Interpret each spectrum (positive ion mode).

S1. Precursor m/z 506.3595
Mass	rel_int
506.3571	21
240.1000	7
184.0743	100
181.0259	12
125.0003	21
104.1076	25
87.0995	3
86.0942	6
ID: [M+H]+ of LPC O-18:2, C26H52NO6P. Confidence 0.92. Retention 4.0 min.
Peak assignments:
- 104.1076 C5H14NO+
- 125.0003 C2H6O4P+
- 181.0259 C5H10O5P+
- 506.3571 precursor

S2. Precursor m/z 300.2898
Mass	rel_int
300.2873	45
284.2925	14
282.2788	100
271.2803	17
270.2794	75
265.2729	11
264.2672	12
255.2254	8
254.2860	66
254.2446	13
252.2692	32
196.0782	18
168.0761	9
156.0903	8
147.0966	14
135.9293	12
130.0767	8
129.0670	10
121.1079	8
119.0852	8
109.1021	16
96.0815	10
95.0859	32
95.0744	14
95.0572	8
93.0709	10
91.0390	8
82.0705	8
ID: The ion is C18H38NO2+. Confidence 1.00. Retention 4.0 min.
Peak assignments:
- 93.0709 C7H9+
- 95.0859 C7H11+
- 96.0815 C6H10N+
- 109.1021 C8H13+
- 119.0852 C9H11+
- 252.2692 C17H34N+ (loss of CH4O2)
- 254.2860 C17H36N+ (loss of CH2O2)
- 264.2672 C18H34N+ (loss of 2 H2O)
- 270.2794 C17H36NO+ (loss of CH2O)
- 282.2788 C18H36NO+ (loss of H2O)
- 300.2873 precursor

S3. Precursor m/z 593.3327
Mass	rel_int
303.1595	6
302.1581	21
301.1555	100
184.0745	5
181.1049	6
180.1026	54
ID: The ion is C33H45N4O6+. Likely class: Tetrapyrroles and derivatives. Confidence 1.00. Retention 4.1 min.
Peak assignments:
- 180.1026 C10H14NO2+
- 301.1555 C17H21N2O3+

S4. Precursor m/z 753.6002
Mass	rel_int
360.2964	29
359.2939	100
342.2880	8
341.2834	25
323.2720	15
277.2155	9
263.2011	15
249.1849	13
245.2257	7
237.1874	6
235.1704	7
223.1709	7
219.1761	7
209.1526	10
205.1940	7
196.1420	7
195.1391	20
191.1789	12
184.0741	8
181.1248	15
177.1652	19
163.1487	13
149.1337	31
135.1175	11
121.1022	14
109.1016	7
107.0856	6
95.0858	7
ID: The ion is C48H81O6+. Likely class: Steroids and steroid derivatives. Confidence 1.00. Retention 4.2 min.
Peak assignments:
- 95.0858 C7H11+
- 107.0856 C8H11+
- 109.1016 C8H13+
- 121.1022 C9H13+
- 135.1175 C10H15+
- 149.1337 C11H17+
- 163.1487 C12H19+
- 177.1652 C13H21+
- 191.1789 C14H23+
- 195.1391 C12H19O2+
- 205.1940 C15H25+
- 209.1526 C13H21O2+
- 219.1761 C15H23O+
- 223.1709 C14H23O2+
- 235.1704 C15H23O2+
- 237.1874 C15H25O2+
- 245.2257 C18H29+
- 249.1849 C16H25O2+
- 263.2011 C17H27O2+
- 277.2155 C18H29O2+
- 323.2720 C24H35+
- 341.2834 C24H37O+
- 359.2939 C24H39O2+

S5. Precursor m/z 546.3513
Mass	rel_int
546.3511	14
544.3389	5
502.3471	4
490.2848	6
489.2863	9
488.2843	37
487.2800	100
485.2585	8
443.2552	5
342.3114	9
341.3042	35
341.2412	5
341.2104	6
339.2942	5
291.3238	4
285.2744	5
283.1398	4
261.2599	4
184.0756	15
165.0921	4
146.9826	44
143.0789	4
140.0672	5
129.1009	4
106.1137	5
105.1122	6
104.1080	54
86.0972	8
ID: Tentative: LPC 18:0 (C26H54NO7P, [M+Na]+). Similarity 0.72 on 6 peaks. Retention 4.2 min.
Peak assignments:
- 86.0972 C5H12N+
- 104.1080 C5H14NO+
- 146.9826 C2H5NaO4P+
- 341.3042 C21H41O3+
- 487.2800 C23H45NaO7P+ (loss of C3H9N)
- 546.3511 precursor

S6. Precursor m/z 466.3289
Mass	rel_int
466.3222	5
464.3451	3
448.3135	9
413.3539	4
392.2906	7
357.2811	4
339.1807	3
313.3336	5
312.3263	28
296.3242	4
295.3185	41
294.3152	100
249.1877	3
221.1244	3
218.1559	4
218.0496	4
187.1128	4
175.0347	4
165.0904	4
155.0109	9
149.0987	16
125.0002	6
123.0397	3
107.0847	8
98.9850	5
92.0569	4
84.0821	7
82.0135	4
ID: C23H49NO6P+; most likely C23H48NO6P as [M+H]+. No structure assigned. Likely class: Glycerophospholipids. Confidence 0.93. Retention 4.5 min.
Peak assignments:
- 84.0821 C5H10N+
- 98.9850 H4O4P+
- 107.0847 C8H11+
- 125.0002 C2H6O4P+
- 155.0109 C3H8O5P+
- 218.1559 C14H20NO+
- 294.3152 C20H40N+
- 312.3263 C20H42NO+
- 392.2906 C20H43NO4P+ (loss of C3H6O2)
Possible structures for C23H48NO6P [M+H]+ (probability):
- CCCCCCCCC=CCCCCCCCCNCCOP(=O)(O)OCC(O)CO (in silico), p=0.09
- something else, p=0.91

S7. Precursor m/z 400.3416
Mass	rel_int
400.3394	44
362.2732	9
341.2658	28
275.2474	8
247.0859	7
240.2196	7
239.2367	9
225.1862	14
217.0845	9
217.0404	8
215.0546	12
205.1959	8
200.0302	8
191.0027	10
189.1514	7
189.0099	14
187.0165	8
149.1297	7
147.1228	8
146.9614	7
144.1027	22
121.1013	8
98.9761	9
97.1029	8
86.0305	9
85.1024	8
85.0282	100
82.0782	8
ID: Fragments are those of a acylcarnitine. Mass fits CAR 16:0, C23H45NO4, as [M+H]+. Branching and the place of the chain on the backbone are not determined. Retention 4.5 min.
Peak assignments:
- 85.0282 C4H5O2+
- 85.1024 C6H13+
- 97.1029 C7H13+
- 121.1013 C9H13+
- 144.1027 C7H14NO2+
- 205.1959 C15H25+
- 225.1862 C14H25O2+
- 239.2367 C16H31O+
- 400.3394 precursor

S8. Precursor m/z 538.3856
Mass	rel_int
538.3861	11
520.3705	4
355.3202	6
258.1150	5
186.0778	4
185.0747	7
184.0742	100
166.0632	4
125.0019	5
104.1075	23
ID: lysophosphatidylcholine; LPC 19:0; C27H56NO7P; [M+H]+. Branching and the place of the chain on the backbone are not determined. Retention 4.6 min.
Peak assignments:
- 104.1075 C5H14NO+
- 184.0742 C5H15NO4P+
- 355.3202 C22H43O3+
- 538.3861 precursor

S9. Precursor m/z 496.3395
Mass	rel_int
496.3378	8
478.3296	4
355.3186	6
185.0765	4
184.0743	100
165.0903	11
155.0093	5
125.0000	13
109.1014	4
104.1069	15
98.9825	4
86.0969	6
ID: The ion is C24H51NO7P+. Likely class: Glycerophospholipids. Confidence 0.99. Retention 4.6 min.
Peak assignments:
- 86.0969 C5H12N+
- 104.1069 C5H14NO+
- 125.0000 C2H6O4P+
- 155.0093 C3H8O5P+
- 165.0903 C10H13O2+
- 355.3186 C22H43O3+
- 478.3296 C24H49NO6P+ (loss of H2O)
- 496.3378 precursor

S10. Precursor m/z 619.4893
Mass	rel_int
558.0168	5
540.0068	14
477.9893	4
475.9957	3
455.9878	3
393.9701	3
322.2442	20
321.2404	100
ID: The ion is C36H68NaO6+. Confidence 0.90. Retention 4.7 min.

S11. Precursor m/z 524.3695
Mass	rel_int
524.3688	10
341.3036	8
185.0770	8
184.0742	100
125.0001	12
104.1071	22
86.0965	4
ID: Level 3: LPC 18:0 | C26H54NO7P | [M+H]+. Retention 4.8 min.
Peak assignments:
- 86.0965 C5H12N+
- 104.1071 C5H14NO+
- 125.0001 C2H6O4P+
- 184.0742 C5H15NO4P+
- 341.3036 C21H41O3+
- 524.3688 precursor

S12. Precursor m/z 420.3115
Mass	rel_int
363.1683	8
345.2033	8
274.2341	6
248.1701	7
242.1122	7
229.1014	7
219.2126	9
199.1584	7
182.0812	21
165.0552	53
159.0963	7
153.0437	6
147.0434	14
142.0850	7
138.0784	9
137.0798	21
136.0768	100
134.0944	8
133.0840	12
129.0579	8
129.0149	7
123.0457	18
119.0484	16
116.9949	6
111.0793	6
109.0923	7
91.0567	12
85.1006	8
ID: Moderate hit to Tyr-C16:0, CCCCCCCCCCCCCCCC(=O)NC(Cc1ccc(O)cc1)C(=O)O; C25H41NO4 as [M+H]+. The formula is firmer than the structure. Chain isomers are possible. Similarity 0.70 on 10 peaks. Retention 4.9 min.
Peak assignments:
- 85.1006 C6H13+
- 119.0484 C8H7O+
- 123.0457 C7H7O2+
- 136.0768 C8H10NO+
- 147.0434 C9H7O2+
- 165.0552 C9H9O3+
- 182.0812 C9H12NO3+

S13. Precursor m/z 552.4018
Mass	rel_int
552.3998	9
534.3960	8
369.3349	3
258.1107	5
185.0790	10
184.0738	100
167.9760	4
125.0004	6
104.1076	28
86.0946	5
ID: Lipid: LPC 20:0 (C28H58NO7P, [M+H]+). Retention 5.1 min.
Peak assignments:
- 104.1076 C5H14NO+
- 125.0004 C2H6O4P+
- 184.0738 C5H15NO4P+
- 534.3960 C28H57NO6P+ (loss of H2O)
- 552.3998 precursor

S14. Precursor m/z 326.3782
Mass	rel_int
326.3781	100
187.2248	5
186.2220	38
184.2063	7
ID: Didecyl-dimethylammonium, CCCCCCCCCC[N+](C)(C)CCCCCCCCCC or a close isomer (C22H48N, [M]+). Likely class: Organonitrogen compounds. Confidence 0.95. Retention 5.4 min.
Peak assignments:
- 184.2063 C12H26N+
- 186.2220 C12H28N+
- 326.3781 precursor
Possible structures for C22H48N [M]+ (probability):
- Didecyl-dimethylammonium, CCCCCCCCCC[N+](C)(C)CCCCCCCCCC, p=0.48
- something else, p=0.52

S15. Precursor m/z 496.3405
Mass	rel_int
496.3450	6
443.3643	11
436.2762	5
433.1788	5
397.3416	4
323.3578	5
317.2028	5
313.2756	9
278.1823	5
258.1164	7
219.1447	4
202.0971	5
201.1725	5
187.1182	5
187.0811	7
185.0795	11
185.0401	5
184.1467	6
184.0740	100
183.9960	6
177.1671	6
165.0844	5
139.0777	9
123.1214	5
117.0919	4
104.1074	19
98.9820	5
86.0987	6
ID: Level 3: LPC 16:0 | C24H50NO7P | [M+H]+. Retention 5.7 min.
Peak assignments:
- 104.1074 C5H14NO+
- 117.0919 C6H13O2+
- 184.0740 C5H15NO4P+
- 313.2756 C19H37O3+
- 496.3450 precursor

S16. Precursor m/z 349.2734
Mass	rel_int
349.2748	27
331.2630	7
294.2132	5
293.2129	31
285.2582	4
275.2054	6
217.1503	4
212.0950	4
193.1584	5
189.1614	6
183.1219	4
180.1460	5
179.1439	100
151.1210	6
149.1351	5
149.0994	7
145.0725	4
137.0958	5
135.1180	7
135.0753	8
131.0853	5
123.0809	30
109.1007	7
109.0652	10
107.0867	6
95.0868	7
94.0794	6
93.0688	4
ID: The ion is C22H37O3+. Confidence 0.90. Retention 5.7 min.
Peak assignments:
- 95.0868 C7H11+
- 107.0867 C8H11+
- 109.0652 C7H9O+
- 109.1007 C8H13+
- 123.0809 C8H11O+
- 131.0853 C10H11+
- 135.1180 C10H15+
- 137.0958 C9H13O+
- 179.1439 C12H19O+
- 193.1584 C13H21O+
- 285.2582 C21H33+ (loss of CH2O2 + H2O)
- 293.2129 C18H29O3+ (loss of C4H8)
- 331.2630 C22H35O2+ (loss of H2O)
- 349.2748 precursor

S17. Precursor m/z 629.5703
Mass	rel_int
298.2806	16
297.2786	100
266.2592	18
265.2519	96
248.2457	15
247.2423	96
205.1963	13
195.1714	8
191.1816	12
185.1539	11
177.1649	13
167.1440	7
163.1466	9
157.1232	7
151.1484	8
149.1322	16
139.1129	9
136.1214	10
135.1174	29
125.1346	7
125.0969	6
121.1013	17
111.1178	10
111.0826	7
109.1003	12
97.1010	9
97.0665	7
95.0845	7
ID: The ion is C38H77O6+. Likely class: Fatty Acyls. Confidence 0.99. Retention 5.8 min.
Peak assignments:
- 95.0845 C7H11+
- 97.0665 C6H9O+
- 97.1010 C7H13+
- 109.1003 C8H13+
- 111.1178 C8H15+
- 121.1013 C9H13+
- 125.0969 C8H13O+
- 135.1174 C10H15+
- 139.1129 C9H15O+
- 149.1322 C11H17+
- 151.1484 C11H19+
- 157.1232 C9H17O2+
- 167.1440 C11H19O+
- 177.1649 C13H21+
- 185.1539 C11H21O2+
- 191.1816 C14H23+
- 205.1963 C15H25+
- 247.2423 C18H31+
- 265.2519 C18H33O+
- 297.2786 C19H37O2+

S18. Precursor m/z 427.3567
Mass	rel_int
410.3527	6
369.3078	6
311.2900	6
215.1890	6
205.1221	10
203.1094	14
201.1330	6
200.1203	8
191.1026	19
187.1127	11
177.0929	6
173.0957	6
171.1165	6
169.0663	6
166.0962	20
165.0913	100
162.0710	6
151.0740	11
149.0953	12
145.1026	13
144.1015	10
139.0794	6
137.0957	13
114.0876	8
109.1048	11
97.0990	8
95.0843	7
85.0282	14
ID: The ion is C29H47O2+. Likely class: Prenol lipids. Confidence 0.92. Retention 5.9 min.
Peak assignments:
- 85.0282 C4H5O2+
- 95.0843 C7H11+
- 137.0957 C9H13O+
- 145.1026 C11H13+
- 149.0953 C10H13O+
- 165.0913 C10H13O2+
- 169.0663 C12H9O+
- 171.1165 C13H15+
- 173.0957 C12H13O+
- 177.0929 C11H13O2+
- 187.1127 C13H15O+
- 205.1221 C13H17O2+

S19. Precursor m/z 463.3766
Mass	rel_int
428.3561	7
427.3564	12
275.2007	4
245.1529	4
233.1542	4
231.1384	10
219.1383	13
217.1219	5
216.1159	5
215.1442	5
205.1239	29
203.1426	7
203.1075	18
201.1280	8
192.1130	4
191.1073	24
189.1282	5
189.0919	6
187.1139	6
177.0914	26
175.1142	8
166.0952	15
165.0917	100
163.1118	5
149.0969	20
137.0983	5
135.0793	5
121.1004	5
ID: C29H51O4+; most likely C29H50O4 as [M+H]+. No structure assigned. Likely class: Prenol lipids. Confidence 0.96. Retention 5.9 min.
Peak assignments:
- 121.1004 C9H13+
- 135.0793 C9H11O+
- 149.0969 C10H13O+
- 163.1118 C11H15O+
- 165.0917 C10H13O2+
- 177.0914 C11H13O2+
- 187.1139 C13H15O+
- 189.0919 C12H13O2+
- 189.1282 C13H17O+
- 191.1073 C12H15O2+
- 201.1280 C14H17O+
- 203.1075 C13H15O2+
- 203.1426 C14H19O+
- 205.1239 C13H17O2+
- 215.1442 C15H19O+
- 217.1219 C14H17O2+
- 219.1383 C14H19O2+
- 231.1384 C15H19O2+
- 275.2007 C18H27O2+
- 427.3564 C29H47O2+ (loss of 2 H2O)
Possible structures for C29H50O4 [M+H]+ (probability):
- Cc1c(C)c2c(c(C)c1O)CCC(C)(CCCC(C)CCCC(C)(O)CCCC(C)(C)O)O2, p=0.22
- Cc1c(C)c2c(c(C)c1O)CCC(C)(CCCC(C)CC(O)CC(C)CCCC(C)(C)O)O2, p=0.05
- CC1=C(C)C(=O)C(CCC(C)(O)CCCC(C)CCCC(C)CCCC(C)CO)=C(C)C1=O, p=0.04
- something else, p=0.69

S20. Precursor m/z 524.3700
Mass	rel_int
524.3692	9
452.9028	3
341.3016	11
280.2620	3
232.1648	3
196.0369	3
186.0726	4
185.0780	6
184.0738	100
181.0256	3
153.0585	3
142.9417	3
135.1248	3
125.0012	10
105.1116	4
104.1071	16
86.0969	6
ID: Level 3: LPC 18:0 | C26H54NO7P | [M+H]+. Retention 5.9 min.
Peak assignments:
- 86.0969 C5H12N+
- 104.1071 C5H14NO+
- 125.0012 C2H6O4P+
- 184.0738 C5H15NO4P+
- 524.3692 precursor

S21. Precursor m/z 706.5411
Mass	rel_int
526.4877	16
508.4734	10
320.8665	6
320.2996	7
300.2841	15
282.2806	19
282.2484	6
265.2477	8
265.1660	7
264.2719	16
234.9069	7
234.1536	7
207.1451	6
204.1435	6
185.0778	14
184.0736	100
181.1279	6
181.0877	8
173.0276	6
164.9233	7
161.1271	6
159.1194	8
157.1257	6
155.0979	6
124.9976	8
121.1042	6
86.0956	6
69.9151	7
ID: [M+H]+ of PC 30:0, C38H76NO8P (rule-based lipid annotation). Retention 6.6 min.
Peak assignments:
- 86.0956 C5H12N+
- 181.0877 C10H13O3+
- 184.0736 C5H15NO4P+
- 264.2719 C18H34N+
- 282.2806 C18H36NO+
- 508.4734 C32H62NO3+
- 526.4877 C32H64NO4+

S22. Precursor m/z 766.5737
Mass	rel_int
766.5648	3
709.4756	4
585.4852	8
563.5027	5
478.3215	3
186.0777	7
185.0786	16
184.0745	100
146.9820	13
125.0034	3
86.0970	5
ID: The ion is C44H81NO7P+. Likely class: Glycerophospholipids. Confidence 0.98. Retention 6.6 min.
Peak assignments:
- 86.0970 C5H12N+
- 563.5027 C36H67O4+

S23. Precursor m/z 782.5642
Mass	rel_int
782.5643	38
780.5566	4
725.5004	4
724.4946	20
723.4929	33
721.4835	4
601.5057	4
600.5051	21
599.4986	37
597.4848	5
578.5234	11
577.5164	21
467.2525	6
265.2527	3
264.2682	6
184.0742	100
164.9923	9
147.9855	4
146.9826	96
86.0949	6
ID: The ion is C42H82NNaO8P+. Likely class: Glycerophospholipids. Confidence 1.00. Retention 7.0 min.
Peak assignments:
- 146.9826 C2H5NaO4P+
- 164.9923 C2H7NaO5P+
- 467.2525 C23H41NaO6P+
- 723.4929 C39H73NaO8P+ (loss of C3H9N)
- 724.4946 C38H72NNaO8P+ (loss of C4H10)
- 782.5643 precursor

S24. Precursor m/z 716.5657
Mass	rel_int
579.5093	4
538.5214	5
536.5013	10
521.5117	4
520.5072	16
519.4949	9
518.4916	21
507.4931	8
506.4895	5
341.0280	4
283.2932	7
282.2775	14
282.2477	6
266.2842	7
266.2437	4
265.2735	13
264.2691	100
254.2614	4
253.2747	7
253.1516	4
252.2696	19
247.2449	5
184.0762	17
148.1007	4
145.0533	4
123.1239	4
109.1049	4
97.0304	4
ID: Level 3: C40H77NO9 | [M+H]+ | HexCer 34:1;O3 or isomer. (hexosylceramide). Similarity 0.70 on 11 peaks. Retention 7.5 min.
Peak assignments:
- 184.0762 C12H10NO+
- 247.2449 C18H31+
- 252.2696 C17H34N+
- 264.2691 C18H34N+
- 282.2775 C18H36NO+
- 506.4895 C33H64NO2+
- 518.4916 C34H64NO2+
- 520.5072 C34H66NO2+
- 536.5013 C34H66NO3+

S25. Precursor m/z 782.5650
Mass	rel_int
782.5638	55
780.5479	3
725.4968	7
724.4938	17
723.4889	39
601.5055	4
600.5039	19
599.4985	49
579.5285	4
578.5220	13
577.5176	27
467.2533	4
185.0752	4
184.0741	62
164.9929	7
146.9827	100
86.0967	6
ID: The ion is C42H82NNaO8P+. Likely class: Glycerophospholipids. Confidence 1.00. Retention 8.0 min.
Peak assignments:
- 86.0967 C5H12N+
- 146.9827 C2H5NaO4P+
- 164.9929 C2H7NaO5P+
- 467.2533 C23H41NaO6P+
- 723.4889 C39H73NaO8P+ (loss of C3H9N)
- 782.5638 precursor

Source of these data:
Species: Mus musculus
Acquired on: impact
Material: feces
Genotype: ApoE knockout
Study: ApoE-Knockout Mice Hypoxia Antibiotics
Tags: Fecal, Mouse, Hypoxia
MassIVE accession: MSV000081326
